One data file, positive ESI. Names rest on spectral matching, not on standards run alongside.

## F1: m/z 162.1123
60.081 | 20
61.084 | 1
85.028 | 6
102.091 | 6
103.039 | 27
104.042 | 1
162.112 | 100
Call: The ion is C7H16NO3+. Confidence 1.00. It comes off at 15 s.
Assigned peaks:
162.112 C7H16NO3+ (precursor)
103.039 C4H7O3+ loss of C3H9N
102.091 C5H12NO+ loss of C2H4O2
85.028 C4H5O2+ loss of C3H11NO
60.081 C3H10N+

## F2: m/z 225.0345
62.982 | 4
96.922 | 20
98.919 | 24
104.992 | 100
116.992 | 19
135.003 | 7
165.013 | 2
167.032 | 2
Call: No confident match or formula. It comes off at 16 s.

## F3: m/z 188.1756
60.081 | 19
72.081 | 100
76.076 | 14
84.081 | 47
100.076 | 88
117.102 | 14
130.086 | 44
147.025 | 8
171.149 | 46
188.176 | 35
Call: Tentative: N1-Acetylspermidine (C9H21N3O, [M+H]+), CC(=O)NCCCNCCCCN, or a close isomer. It comes off at 16 s.
Assigned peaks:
188.176 C9H22N3O+ (precursor)
171.149 C9H19N2O+ loss of NH3
117.102 C5H13N2O+ loss of C4H9N
100.076 C5H10NO+ loss of C4H12N2
84.081 C5H10N+
72.081 C4H10N+

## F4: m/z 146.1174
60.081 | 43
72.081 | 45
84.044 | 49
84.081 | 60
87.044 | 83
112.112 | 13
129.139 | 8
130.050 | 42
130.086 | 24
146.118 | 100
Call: The ion is C7H16NO2+. Confidence 1.00. It comes off at 16 s.
Assigned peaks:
146.118 C7H16NO2+ (precursor)
130.086 C6H12NO2+ loss of CH4
87.044 C4H7O2+ loss of C3H9N
84.081 C5H10N+ loss of C2H6O2
84.044 C4H6NO+ loss of C3H10O
72.081 C4H10N+ loss of C3H6O2
60.081 C3H10N+ loss of C4H6O2

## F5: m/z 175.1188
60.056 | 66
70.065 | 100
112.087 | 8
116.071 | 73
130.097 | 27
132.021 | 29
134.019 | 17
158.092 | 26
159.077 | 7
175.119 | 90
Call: C6H14N4O2, seen as [M+H]+. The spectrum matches Arginine, N=C(N)NCCCC(N)C(=O)O (MSI level 2). Regioisomers cannot be ruled out by MS2. Compound class: Organic acids and derivatives > Carboxylic acids and derivatives. It comes off at 15 s.
Assigned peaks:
175.119 C6H15N4O2+ (precursor)
158.092 C6H12N3O2+ loss of NH3
130.097 C5H12N3O+ loss of CH3NO
116.071 C5H10NO2+ from *CCCC(N)C(=O)O
112.087 C5H10N3+ loss of CH5NO2
70.065 C4H8N+
